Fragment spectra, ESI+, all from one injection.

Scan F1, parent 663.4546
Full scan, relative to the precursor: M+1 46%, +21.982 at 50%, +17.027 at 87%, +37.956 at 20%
{"msms": {"611.3878": 5,"607.3918": [7, "C38H56O4P+ (loss of C4H8)"],"555.3251": 10,"551.3301": [37, "C34H48O4P+"],"495.2672": [100, "C30H40O4P+"],"439.2043": [26, "C26H32O4P+"],"383.1414": [4, "C22H24O4P+"],"57.0708": 3,"55.0297": 4}}
Call: Level 2: Tris(2,4-di-tert-butylphenyl)phosphate | C42H63O4P | [M+H]+ | c1(C(C)(C)C)ccc(OP(=O)(Oc2ccc(C(C)(C)C)cc2C(C)(C)C)Oc2ccc(C(C)(C)C)cc2C(C)(C)C)c(C(C)(C)C)c1. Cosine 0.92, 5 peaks. Eluted at 11.8 min. CE 27.5.

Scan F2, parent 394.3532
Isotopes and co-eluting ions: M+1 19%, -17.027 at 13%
{"msms": {"377.2635": 6,"195.1232": [100, "C8H19O5+"],"177.1127": 9,"151.0969": [17, "C6H15O4+"],"149.1174": [12, "C7H17O3+"],"133.0863": 69,"107.0709": [13, "C4H11O3+"],"97.0066": 29,"89.0604": 77,"71.0864": [10, "C5H11+"]}}
Call: C21H48NO5+; most likely C21H44O5 as [M+NH4]+. No structure assigned. Class: Organooxygen compounds. (p = 0.95). Eluted at 11.8 min. CE 27.5.
Structure candidates for C21H44O5 [M+NH4]+, most likely first: 2-[2-[2-(2-tridecoxyethoxy)ethoxy]ethoxy]ethanol, CCCCCCCCCCCCCOCCOCCOCCOCCO: 13% | 2-[2-[2-(2-tridecan-7-yloxyethoxy)ethoxy]ethoxy]ethanol, CCCCCCC(CCCCCC)OCCOCCOCCOCCO: 6% | CCCCCCCCCCCC(C)OCCOCCOCCOCCO (in silico): 4% | other: 77%

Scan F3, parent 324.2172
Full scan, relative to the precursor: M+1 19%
{"msms": {"229.2697": 26,"209.0813": [26, "C11H13O4+"],"205.0867": 22,"191.0711": 22,"149.0237": [100, "C8H5O3+"],"101.0603": [42, "C5H9O2+"],"97.0090": 38,"97.0055": 36,"89.0604": 37,"57.0708": [52, "C4H9+"]}}
Call: Ion formula C18H30NO4+; adduct and structure open. (p = 0.93). Eluted at 11.8 min. CE 27.5.
Structure candidates for C18H26O4 [M+NH4]+, most likely first: 2-O-heptyl 1-O-propyl benzene-1,2-dicarboxylate, CCCCCCCOC(=O)c1ccccc1C(=O)OCCC: 11% | 4-O-heptyl 1-O-propyl benzene-1,4-dicarboxylate, CCCCCCCOC(=O)c1ccc(C(=O)OCCC)cc1: 5% | CCCOC(=O)c1ccccc1C(=O)OC(C(C)C)C(C)C: 4% | other: 80%

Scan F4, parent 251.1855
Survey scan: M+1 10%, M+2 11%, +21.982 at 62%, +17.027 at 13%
{"msms": {"159.0423": 14,"153.0702": 6,"149.0237": 8,"117.0915": [22, "C6H13O2+"],"101.0967": [27, "C6H13O+"],"98.9848": 50,"89.0605": [7, "C4H9O2+"],"83.0862": [5, "C6H11+"],"59.0501": [100, "C3H7O+"],"57.0344": [8, "C3H5O+"]}}
Call: C12H27O5+; most likely C12H26O5 as [M+H]+. No structure assigned. Class: Organooxygen compounds. (p = 0.98). Eluted at 11.9 min. CE 27.5.
Structure candidates for C12H26O5 [M+H]+, most likely first: Tetrapropylene glycol, CC(O)COC(C)COC(C)COC(C)CO: 31% | 1-[2-[2-(2-hydroxypropoxy)propoxy]propoxy]propan-2-ol, CC(O)COCC(C)OCC(C)OCC(C)O: 6% | 3-[3-[3-(3-hydroxypropoxy)propoxy]propoxy]propan-1-ol, OCCCOCCCOCCCOCCCO: 5% | CC(O)COC(C)COCC(C)OCC(C)O: 3% | other: 55%

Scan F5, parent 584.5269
{"msms": {"549.4893": [54, "C35H65O4+ (loss of H2O + NH3)"],"339.2901": [14, "C21H39O3+"],"313.2743": [100, "C19H37O3+"],"311.2586": [99, "C19H35O3+"],"283.2825": 14,"95.0862": [23, "C7H11+"],"83.0863": [18, "C6H11+"],"81.0707": [20, "C6H9+"],"71.0863": [16, "C5H11+"],"57.0708": [19, "C4H9+"]}}
Call: C35H70NO5+; most likely C35H66O5 as [M+NH4]+. No structure assigned. Class: Glycerolipids. (p = 0.96). Eluted at 11.9 min. CE 27.5.

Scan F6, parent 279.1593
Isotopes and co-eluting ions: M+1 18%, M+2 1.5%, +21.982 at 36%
{"msms": {"209.0813": [19, "C11H13O4+ (loss of C5H10)"],"191.0707": [15, "C11H11O3+ (loss of C5H12O)"],"167.0343": [5, "C8H7O4+"],"149.0237": [100, "C8H5O3+"],"57.0708": [20, "C4H9+"]}}
Call: C16H23O4+; most likely C16H22O4 as [M+H]+. No structure assigned. Class: Benzene and substituted derivatives. (p = 0.96). Eluted at 11.9 min. CE 27.5.
Structure candidates for C16H22O4 [M+H]+, most likely first: 2-O-pentan-2-yl 1-O-propyl benzene-1,2-dicarboxylate, CCCOC(=O)c1ccccc1C(=O)OC(C)CCC: 6% | Dibutyl phthalate, CCCCOC(=O)c1ccccc1C(=O)OCCCC: 4% | Diisobutyl phthalate, CC(C)COC(=O)c1ccccc1C(=O)OCC(C)C: 3% | other: 87%

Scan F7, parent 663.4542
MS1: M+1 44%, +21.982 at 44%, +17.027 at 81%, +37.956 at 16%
{"msms": {"611.3871": 5,"607.3926": [7, "C38H56O4P+ (loss of C4H8)"],"555.3246": 9,"551.3297": [37, "C34H48O4P+"],"495.2671": [100, "C30H40O4P+"],"439.2046": [26, "C26H32O4P+"],"383.1417": [5, "C22H24O4P+"],"55.0297": 4}}
Call: Putatively Tris(2,4-di-tert-butylphenyl)phosphate (C42H63O4P, [M+H]+): CC(C)(C)c1cc(C(C)(C)C)ccc1OP(=O)(Oc1ccc(C(C)(C)C)cc1C(C)(C)C)Oc1ccc(C(C)(C)C)cc1C(C)(C)C. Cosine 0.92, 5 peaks. Eluted at 11.9 min. CE 27.5.

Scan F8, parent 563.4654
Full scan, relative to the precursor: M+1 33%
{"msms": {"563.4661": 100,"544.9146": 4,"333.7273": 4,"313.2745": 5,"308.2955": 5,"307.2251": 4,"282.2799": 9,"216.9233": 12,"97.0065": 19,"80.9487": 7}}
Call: No annotation. Eluted at 12.0 min. CE 27.5.

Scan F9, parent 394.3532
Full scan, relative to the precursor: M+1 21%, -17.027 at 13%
{"msms": {"377.2633": 8,"195.1232": [100, "C8H19O5+"],"177.1124": 13,"151.0970": [16, "C6H15O4+"],"149.1176": [12, "C7H17O3+"],"133.0863": 59,"107.0707": [11, "C4H11O3+"],"97.0092": 15,"97.0057": 16,"89.0604": 76}}
Call: C21H48NO5+; most likely C21H44O5 as [M+NH4]+. No structure assigned. Class: Organooxygen compounds. (p = 0.94). Eluted at 12.0 min. CE 27.5.
Structure candidates for C21H44O5 [M+NH4]+, most likely first: 2-[2-[2-(2-tridecoxyethoxy)ethoxy]ethoxy]ethanol, CCCCCCCCCCCCCOCCOCCOCCOCCO: 13% | 2-[2-[2-(2-tridecan-7-yloxyethoxy)ethoxy]ethoxy]ethanol, CCCCCCC(CCCCCC)OCCOCCOCCOCCO: 6% | CCCCCCCCCCCC(C)OCCOCCOCCOCCO (in silico): 4% | other: 77%

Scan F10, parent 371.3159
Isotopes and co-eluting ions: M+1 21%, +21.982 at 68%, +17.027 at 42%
{"msms": {"285.0105": 11,"171.1021": 28,"147.0655": [85, "C6H11O4+"],"129.0550": [100, "C6H9O3+"],"111.0447": [33, "C6H7O2+"],"101.0603": [41, "C5H9O2+"],"97.0072": 33,"91.0581": 13,"71.0863": [30, "C5H11+"],"57.0708": [22, "C4H9+"]}}
Call: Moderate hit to Di(2-ethylhexyl) adipate, CCCCC(CC)COC(=O)CCCCC(=O)OCC(CC)CCCC; C22H42O4 as [M+H]+. The formula is firmer than the structure. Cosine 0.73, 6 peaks. Eluted at 12.0 min. CE 27.5.

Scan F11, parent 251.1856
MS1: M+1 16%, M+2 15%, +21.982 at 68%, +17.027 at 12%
{"msms": {"233.1907": 5,"159.0421": 15,"153.0702": 7,"149.0239": 6,"117.0915": [23, "C6H13O2+"],"101.0967": [32, "C6H13O+"],"98.9848": 55,"89.0604": [7, "C4H9O2+"],"59.0501": [100, "C3H7O+"],"57.0344": [8, "C3H5O+"]}}
Call: C12H27O5+; most likely C12H26O5 as [M+H]+. No structure assigned. Class: Organooxygen compounds. (p = 0.98). Eluted at 12.1 min. CE 27.5.
Structure candidates for C12H26O5 [M+H]+, most likely first: Tetrapropylene glycol, CC(O)COC(C)COC(C)COC(C)CO: 31% | 1-[2-[2-(2-hydroxypropoxy)propoxy]propoxy]propan-2-ol, CC(O)COCC(C)OCC(C)OCC(C)O: 6% | 3-[3-[3-(3-hydroxypropoxy)propoxy]propoxy]propan-1-ol, OCCCOCCCOCCCOCCCO: 5% | CC(O)COC(C)COCC(C)OCC(C)O: 3% | other: 55%

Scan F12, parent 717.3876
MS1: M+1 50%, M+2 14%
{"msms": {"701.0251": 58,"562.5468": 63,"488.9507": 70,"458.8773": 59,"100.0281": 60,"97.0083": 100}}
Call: Unassigned. Eluted at 12.1 min. CE 27.5.

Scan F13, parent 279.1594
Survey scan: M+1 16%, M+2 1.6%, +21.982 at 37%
{"msms": {"209.0813": [20, "C11H13O4+ (loss of C5H10)"],"191.0707": [15, "C11H11O3+ (loss of C5H12O)"],"167.0343": [5, "C8H7O4+"],"149.0237": [100, "C8H5O3+"],"57.0708": [19, "C4H9+"]}}
Call: C16H23O4+; most likely C16H22O4 as [M+H]+. No structure assigned. (p = 0.96). Eluted at 12.1 min. CE 27.5.
Structure candidates for C16H22O4 [M+H]+, most likely first: 2-O-pentan-2-yl 1-O-propyl benzene-1,2-dicarboxylate, CCCOC(=O)c1ccccc1C(=O)OC(C)CCC: 6% | Dibutyl phthalate, CCCCOC(=O)c1ccccc1C(=O)OCCCC: 4% | Diisobutyl phthalate, CC(C)COC(=O)c1ccccc1C(=O)OCC(C)C: 3% | other: 87%

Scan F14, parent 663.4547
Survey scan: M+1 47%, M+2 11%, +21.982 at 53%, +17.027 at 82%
{"msms": {"611.3876": 5,"607.3918": [7, "C38H56O4P+ (loss of C4H8)"],"555.3248": 12,"551.3297": [38, "C34H48O4P+"],"495.2671": [100, "C30H40O4P+"],"439.2045": [29, "C26H32O4P+"],"383.1414": [5, "C22H24O4P+"],"57.0708": 4,"55.0297": 4}}
Call: [M+H]+ of Tris(2,4-di-tert-butylphenyl)phosphate (C42H63O4P); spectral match. CC(C)(C)c1ccc(OP(=O)(Oc2ccc(C(C)(C)C)cc2C(C)(C)C)Oc2ccc(C(C)(C)C)cc2C(C)(C)C)c(C(C)(C)C)c1. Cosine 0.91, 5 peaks. Eluted at 12.1 min. CE 27.5.

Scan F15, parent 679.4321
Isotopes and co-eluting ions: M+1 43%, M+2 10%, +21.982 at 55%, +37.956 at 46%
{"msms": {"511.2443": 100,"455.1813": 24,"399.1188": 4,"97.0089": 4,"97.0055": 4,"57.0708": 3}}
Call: No confident match or formula. Eluted at 12.2 min. CE 27.5.

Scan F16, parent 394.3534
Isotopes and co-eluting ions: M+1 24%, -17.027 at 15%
{"msms": {"394.3476": 14,"377.2641": 9,"195.1232": [100, "C8H19O5+"],"177.1127": 13,"151.0969": [8, "C6H15O4+"],"133.0864": 65,"107.0708": [15, "C4H11O3+"],"97.0081": 10,"89.0604": 68,"80.9486": 8}}
Call: C21H48NO5+; most likely C21H44O5 as [M+NH4]+. No structure assigned. (p = 0.95). Eluted at 12.2 min. CE 27.5.
Structure candidates for C21H44O5 [M+NH4]+, most likely first: 2-[2-[2-(2-tridecoxyethoxy)ethoxy]ethoxy]ethanol, CCCCCCCCCCCCCOCCOCCOCCOCCO: 13% | 2-[2-[2-(2-tridecan-7-yloxyethoxy)ethoxy]ethoxy]ethanol, CCCCCCC(CCCCCC)OCCOCCOCCOCCO: 6% | CCCCCCCCCCCC(C)OCCOCCOCCOCCO (in silico): 4% | other: 77%

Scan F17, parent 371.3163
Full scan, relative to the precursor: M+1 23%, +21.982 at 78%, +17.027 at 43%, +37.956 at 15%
{"msms": {"285.0103": 15,"268.2647": 9,"171.1018": 22,"147.0655": [90, "C6H11O4+"],"129.0550": [100, "C6H9O3+"],"111.0446": [30, "C6H7O2+"],"101.0602": [33, "C5H9O2+"],"91.0581": 14,"71.0864": [29, "C5H11+"],"57.0708": [24, "C4H9+"]}}
Call: Level 3: C22H42O4 | [M+H]+ | Di(2-ethylhexyl) adipate or isomer | CCCCC(CC)COC(=O)CCCCC(=O)OCC(CC)CCCC. Class: Fatty Acyls. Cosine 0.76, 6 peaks. Eluted at 12.2 min. CE 27.5.

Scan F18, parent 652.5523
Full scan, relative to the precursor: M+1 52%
{"msms": {"519.4420": [79, "C33H59O4+"],"409.3322": [83, "C25H45O4+"],"381.3009": [100, "C23H41O4+"],"135.1174": [26, "C10H15+"],"121.1016": [22, "C9H13+"],"109.1017": [22, "C8H13+"],"99.0810": [54, "C6H11O+"],"95.0862": [23, "C7H11+"],"83.0863": [22, "C6H11+"],"71.0864": [35, "C5H11+"]}}
Call: [M+NH4]+ of TG 36:2, C39H70O6 (rule-based lipid annotation). Eluted at 12.2 min. CE 27.5.

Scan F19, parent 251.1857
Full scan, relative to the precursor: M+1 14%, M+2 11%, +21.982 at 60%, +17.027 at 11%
{"msms": {"159.0421": 11,"153.0705": 5,"149.0240": 6,"117.0915": [22, "C6H13O2+"],"101.0967": [31, "C6H13O+"],"98.9848": 51,"89.0604": [7, "C4H9O2+"],"83.0863": [5, "C6H11+"],"59.0501": [100, "C3H7O+"],"57.0345": [6, "C3H5O+"]}}
Call: C12H27O5+; most likely C12H26O5 as [M+H]+. No structure assigned. Class: Organooxygen compounds. (p = 0.98). Eluted at 12.3 min. CE 27.5.
Structure candidates for C12H26O5 [M+H]+, most likely first: Tetrapropylene glycol, CC(O)COC(C)COC(C)COC(C)CO: 31% | 1-[2-[2-(2-hydroxypropoxy)propoxy]propoxy]propan-2-ol, CC(O)COCC(C)OCC(C)OCC(C)O: 6% | 3-[3-[3-(3-hydroxypropoxy)propoxy]propoxy]propan-1-ol, OCCCOCCCOCCCOCCCO: 5% | CC(O)COC(C)COCC(C)OCC(C)O: 3% | other: 55%

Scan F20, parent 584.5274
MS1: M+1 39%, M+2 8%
{"msms": {"549.4904": [42, "C35H65O4+ (loss of H2O + NH3)"],"313.2745": [100, "C19H37O3+"],"311.2586": [96, "C19H35O3+"],"133.0863": 45,"128.9539": 24,"97.1020": [19, "C7H13+"],"97.0055": 19,"89.0603": 61,"83.0863": [18, "C6H11+"],"71.0863": [19, "C5H11+"]}}
Call: Lipid: DG 16:0_16:1 (C35H66O5, [M+NH4]+). Double-bond positions are not determined. Eluted at 12.3 min. CE 27.5.

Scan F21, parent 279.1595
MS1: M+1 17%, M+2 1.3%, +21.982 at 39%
{"msms": {"209.0813": [19, "C11H13O4+ (loss of C5H10)"],"191.0708": [15, "C11H11O3+ (loss of C5H12O)"],"167.0343": [6, "C8H7O4+"],"149.0237": [100, "C8H5O3+"],"57.0708": [21, "C4H9+"]}}
Call: C16H23O4+; most likely C16H22O4 as [M+H]+. No structure assigned. Class: Benzene and substituted derivatives. (p = 0.96). Eluted at 12.3 min. CE 27.5.
Structure candidates for C16H22O4 [M+H]+, most likely first: 2-O-pentan-2-yl 1-O-propyl benzene-1,2-dicarboxylate, CCCOC(=O)c1ccccc1C(=O)OC(C)CCC: 6% | Dibutyl phthalate, CCCCOC(=O)c1ccccc1C(=O)OCCCC: 4% | Diisobutyl phthalate, CC(C)COC(=O)c1ccccc1C(=O)OCC(C)C: 3% | other: 87%

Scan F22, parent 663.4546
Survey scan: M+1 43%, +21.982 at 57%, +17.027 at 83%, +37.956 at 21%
{"msms": {"611.3887": 5,"607.3926": [8, "C38H56O4P+ (loss of C4H8)"],"555.3250": 10,"551.3301": [40, "C34H48O4P+"],"499.2629": 3,"495.2672": [100, "C30H40O4P+"],"439.2044": [27, "C26H32O4P+"],"383.1411": [4, "C22H24O4P+"],"57.0708": 4,"55.0297": 4}}
Call: Putatively Tris(2,4-di-tert-butylphenyl)phosphate (C42H63O4P, [M+H]+): C(C)(C)(C)c1ccc(OP(=O)(Oc2ccc(C(C)(C)C)cc2C(C)(C)C)Oc2ccc(C(C)(C)C)cc2C(C)(C)C)c(C(C)(C)C)c1. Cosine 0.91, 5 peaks. Eluted at 12.3 min. CE 27.5.

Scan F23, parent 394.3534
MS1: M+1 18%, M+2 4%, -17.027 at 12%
{"msms": {"394.3479": 10,"195.1233": [100, "C8H19O5+"],"177.1124": 13,"151.0970": [18, "C6H15O4+"],"149.1178": [11, "C7H17O3+"],"133.0864": 65,"107.0709": [18, "C4H11O3+"],"97.0063": 28,"89.0604": 74,"80.9486": 14}}
Call: C21H48NO5+; most likely C21H44O5 as [M+NH4]+. No structure assigned. (p = 0.94). Eluted at 12.4 min. CE 27.5.
Structure candidates for C21H44O5 [M+NH4]+, most likely first: 2-[2-[2-(2-tridecoxyethoxy)ethoxy]ethoxy]ethanol, CCCCCCCCCCCCCOCCOCCOCCOCCO: 13% | 2-[2-[2-(2-tridecan-7-yloxyethoxy)ethoxy]ethoxy]ethanol, CCCCCCC(CCCCCC)OCCOCCOCCOCCO: 6% | CCCCCCCCCCCC(C)OCCOCCOCCOCCO (in silico): 4% | other: 77%

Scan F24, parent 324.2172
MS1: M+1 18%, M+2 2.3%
{"msms": {"209.0815": [23, "C11H13O4+"],"149.0237": [100, "C8H5O3+"],"115.0759": [15, "C6H11O2+"],"101.0603": [23, "C5H9O2+"],"97.0062": 20,"89.0603": 24,"80.9486": 15,"66.0451": 55,"66.0431": 22,"57.0707": [22, "C4H9+"]}}
Call: Ion formula C18H30NO4+; adduct and structure open. Class: Benzene and substituted derivatives. (p = 0.94). Eluted at 12.4 min. CE 27.5.
Structure candidates for C18H26O4 [M+NH4]+, most likely first: 2-O-heptyl 1-O-propyl benzene-1,2-dicarboxylate, CCCCCCCOC(=O)c1ccccc1C(=O)OCCC: 13% | 2-O-heptan-2-yl 1-O-propyl benzene-1,2-dicarboxylate, CCCCCC(C)OC(=O)c1ccccc1C(=O)OCCC: 4% | 4-O-heptyl 1-O-propyl benzene-1,4-dicarboxylate, CCCCCCCOC(=O)c1ccc(C(=O)OCCC)cc1: 3% | other: 80%

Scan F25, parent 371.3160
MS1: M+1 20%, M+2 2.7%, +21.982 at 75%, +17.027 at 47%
{"msms": {"171.1018": 28,"147.0655": [88, "C6H11O4+"],"129.0550": [100, "C6H9O3+"],"111.0446": [37, "C6H7O2+"],"101.0603": [45, "C5H9O2+"],"98.9195": 12,"97.0067": 23,"91.0581": 17,"71.0863": [30, "C5H11+"],"57.0708": [25, "C4H9+"]}}
Call: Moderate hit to Di(2-ethylhexyl) adipate, CCCCC(CC)COC(=O)CCCCC(=O)OCC(CC)CCCC; C22H42O4 as [M+H]+. The formula is firmer than the structure. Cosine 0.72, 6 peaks. Eluted at 12.4 min. CE 27.5.

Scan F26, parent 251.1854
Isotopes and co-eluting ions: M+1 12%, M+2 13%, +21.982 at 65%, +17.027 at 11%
{"msms": {"233.0368": 7,"159.0421": 17,"153.0703": 8,"149.0236": 7,"117.0915": [20, "C6H13O2+"],"101.0967": [34, "C6H13O+"],"98.9848": 60,"89.0605": [7, "C4H9O2+"],"59.0500": [100, "C3H7O+"],"57.0344": [7, "C3H5O+"]}}
Call: C12H27O5+; most likely C12H26O5 as [M+H]+. No structure assigned. (p = 0.98). Eluted at 12.4 min. CE 27.5.
Structure candidates for C12H26O5 [M+H]+, most likely first: Tetrapropylene glycol, CC(O)COC(C)COC(C)COC(C)CO: 31% | 1-[2-[2-(2-hydroxypropoxy)propoxy]propoxy]propan-2-ol, CC(O)COCC(C)OCC(C)OCC(C)O: 6% | 3-[3-[3-(3-hydroxypropoxy)propoxy]propoxy]propan-1-ol, OCCCOCCCOCCCOCCCO: 5% | CC(O)COC(C)COCC(C)OCC(C)O: 3% | other: 55%

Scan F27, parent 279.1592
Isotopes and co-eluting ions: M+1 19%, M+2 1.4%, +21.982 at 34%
{"msms": {"209.0813": [20, "C11H13O4+ (loss of C5H10)"],"191.0707": [15, "C11H11O3+ (loss of C5H12O)"],"167.0342": [6, "C8H7O4+"],"149.0237": [100, "C8H5O3+"],"57.0708": [21, "C4H9+"]}}
Call: C16H23O4+; most likely C16H22O4 as [M+H]+. No structure assigned. Class: Benzene and substituted derivatives. (p = 0.96). Eluted at 12.5 min. CE 27.5.
Structure candidates for C16H22O4 [M+H]+, most likely first: 2-O-pentan-2-yl 1-O-propyl benzene-1,2-dicarboxylate, CCCOC(=O)c1ccccc1C(=O)OC(C)CCC: 6% | Dibutyl phthalate, CCCCOC(=O)c1ccccc1C(=O)OCCCC: 4% | Diisobutyl phthalate, CC(C)COC(=O)c1ccccc1C(=O)OCC(C)C: 3% | other: 87%

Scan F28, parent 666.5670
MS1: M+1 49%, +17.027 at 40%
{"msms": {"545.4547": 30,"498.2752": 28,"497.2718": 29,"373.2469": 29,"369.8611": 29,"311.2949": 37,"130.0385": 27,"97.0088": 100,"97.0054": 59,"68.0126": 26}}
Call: No confident match or formula. Eluted at 12.5 min. CE 27.5.

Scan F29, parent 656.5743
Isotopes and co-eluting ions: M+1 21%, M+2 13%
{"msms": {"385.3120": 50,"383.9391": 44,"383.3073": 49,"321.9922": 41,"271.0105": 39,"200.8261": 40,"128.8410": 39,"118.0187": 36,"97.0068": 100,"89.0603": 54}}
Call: No annotation. Eluted at 12.5 min. CE 27.5.

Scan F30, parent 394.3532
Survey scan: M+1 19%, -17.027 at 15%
{"msms": {"394.3483": 10,"377.2644": 9,"195.1232": [100, "C8H19O5+"],"177.1125": 11,"151.0967": [11, "C6H15O4+"],"149.1177": [12, "C7H17O3+"],"133.0862": 54,"107.0707": [12, "C4H11O3+"],"89.0604": 72,"71.0864": [12, "C5H11+"]}}
Call: C21H48NO5+; most likely C21H44O5 as [M+NH4]+. No structure assigned. Class: Organooxygen compounds. (p = 0.95). Eluted at 12.5 min. CE 27.5.
Structure candidates for C21H44O5 [M+NH4]+, most likely first: 2-[2-[2-(2-tridecoxyethoxy)ethoxy]ethoxy]ethanol, CCCCCCCCCCCCCOCCOCCOCCOCCO: 13% | 2-[2-[2-(2-tridecan-7-yloxyethoxy)ethoxy]ethoxy]ethanol, CCCCCCC(CCCCCC)OCCOCCOCCOCCO: 6% | CCCCCCCCCCCC(C)OCCOCCOCCOCCO (in silico): 4% | other: 77%

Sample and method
Sample origin: Homo sapiens
Instrument: Thermo Q Exactive Orbitrap
Study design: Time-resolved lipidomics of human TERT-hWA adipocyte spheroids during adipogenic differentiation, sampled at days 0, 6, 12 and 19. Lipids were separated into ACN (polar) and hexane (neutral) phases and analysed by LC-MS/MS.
This injection: treatment: adipogenic differentiation cocktail; time: day 19; strain: TERT-hWA; method: hexane phase; reversed phase C18; positive mode; extract: hexane phase; material: Adipocyte spheroids
Data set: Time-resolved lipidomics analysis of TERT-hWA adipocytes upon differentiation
